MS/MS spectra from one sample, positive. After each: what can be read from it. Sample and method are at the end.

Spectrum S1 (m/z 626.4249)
strong (>30%): 626.4255 [precursor] 227.1756 [C12H23N2O2+] 115.0866 [C5H11N2O+] 86.0966 [C5H12N+]
medium (5-30%): 608.4139 [C30H54N7O6+ loss of H2O] 513.3430 [C29H45N4O4+] 329.2183 [C15H29N4O4+] 298.2121 [C15H28N3O3+] 216.1344 [C9H18N3O3+] 215.1394 [C10H19N2O3+] 199.1805 [C11H23N2O+] 198.1233 [C9H16N3O2+] 185.1286 [C9H17N2O2+] 157.1337 [C8H17N2O+]
Interpretation: C30H56N7O7+; most likely C30H55N7O7 as [M+H]+. No structure assigned. Elutes at 197 s.

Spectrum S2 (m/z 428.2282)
strong (>30%): 249.1484 [C15H21O3+] 231.1380 [C15H19O2+]
medium (5-30%): 213.1271 [C15H17O+] 203.1068 [C13H15O2+] 185.1326 [C14H17+] 159.1169 [C12H15+] 131.0853 [C10H11+] 105.0698 [C8H9+] 91.0543 [C7H7+]
weak (<5%): 145.1008 143.0853 [C11H11+] 109.1011 107.0854 95.0855 [C7H11+]
Interpretation: C21H34NO8+; most likely C21H30O8 as [M+NH4]+. No structure assigned. Elutes at 197 s.

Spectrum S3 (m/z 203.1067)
strong (>30%): 185.0959 [C13H13O+ loss of H2O] 159.1169 [C12H15+ loss of CO2] 157.1014 [C12H13+ loss of CH2O2] 131.0854 [C10H11+ loss of C3H4O2]
medium (5-30%): 203.1063 [precursor] 147.1169 [C11H15+ loss of C2O2] 144.0931 [C11H12+•] 142.0778 [C11H10+•] 133.1009 [C10H13+ loss of C3H2O2] 119.0854 [C9H11+ loss of C4H4O2] 117.0697 [C9H9+ loss of C4H6O2] 109.1012 107.0854 [C8H11+ loss of C5H4O2] 105.0699 [C8H9+ loss of C5H6O2]
Interpretation: Ion formula C13H15O2+; adduct and structure open. Elutes at 197 s.

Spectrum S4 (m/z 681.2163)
strong (>30%): 681.2164 [precursor] 663.2054 [C33H36NaO13+ loss of H2O] 456.1392
medium (5-30%): 441.1157 439.1375 409.1260 401.1213 285.0736 [C14H14NaO5+] 256.0705 [C13H13NaO4+•] 241.0478 [C12H10NaO4+] 230.0552 225.0525 [C12H10NaO3+] 205.0472 [C9H10NaO4+] 180.1020
Interpretation: C33H38NaO14+; most likely C33H38O14 as [M+Na]+. No structure assigned. Elutes at 198 s.

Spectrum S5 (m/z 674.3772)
strong (>30%): 283.2413 [C21H31+] 145.0498 [C6H9O4+] 141.0182 [C6H5O4+] 85.0285 [C4H5O2+]
medium (5-30%): 301.2525 [C21H33O+] 257.2260 [C19H29+] 187.1487 [C14H19+] 177.0548 [C10H9O3+] 173.1323 [C13H17+] 161.1329 [C12H17+] 159.1175 [C12H15+] 147.1169 [C11H15+] 127.0392 [C6H7O3+] 97.0286 [C5H5O2+]
Interpretation: C33H56NO13+; most likely C33H52O13 as [M+NH4]+. No structure assigned. Elutes at 199 s.

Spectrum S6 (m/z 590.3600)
strong (>30%): 260.1127 242.1021
medium (5-30%): 554.3290 278.1229 232.1178 214.1074 128.0705 [C6H10NO2+] 116.0706 [C5H10NO2+]
weak (<5%): 572.3416 86.0965 [C5H12N+]
Interpretation: Formula only (level 4): ion C33H53NO6P+; adduct uncertain. Elutes at 202 s.

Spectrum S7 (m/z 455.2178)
strong (>30%): 279.1699 [C15H23N2O3+] 177.0547 [C10H9O3+]
medium (5-30%): 145.0284 [C9H5O2+]
weak (<5%): 455.2147 [precursor] 117.0335 [C8H5O+] 86.0965
Interpretation: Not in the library, but it fragments like Diferuloyl putrescine (COc1cc(C=CC(=O)NCCCCNC(=O)C=Cc2ccc(O)c(OC)c2)ccc1O) offset by +14.0157 = +CH2. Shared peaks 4, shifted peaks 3. That gives C25H30N2O6 ([M+H]+). Likely change: one more CH2 (methylated form or homolog). The scaffold is a hypothesis. Elutes at 203 s.

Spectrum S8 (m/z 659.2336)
strong (>30%): 181.0496 [C9H9O4+]
medium (5-30%): 415.1391 [C22H23O8+] 401.1227 [C21H21O8+] 385.1279 [C21H21O7+] 279.0854 [C14H15O6+] 249.0753 [C13H13O5+] 235.0966 [C13H15O4+] 233.0803 [C13H13O4+] 221.0813 [C12H13O4+] 217.0862 [C13H13O3+] 207.0653 [C11H11O4+] 167.0702 [C9H11O3+]
weak (<5%): 263.1382 261.0758 [C14H13O5+]
Interpretation: C33H39O14+; most likely C33H38O14 as [M+H]+. No structure assigned. Elutes at 203 s.

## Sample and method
Source: Zea mays
Instrument: Q-Exactive
Preparation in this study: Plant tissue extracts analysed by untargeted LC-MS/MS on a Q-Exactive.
Material: seed
Time: time point T3
Treatment: uninoculated control
Data set: Corn Time Laps II
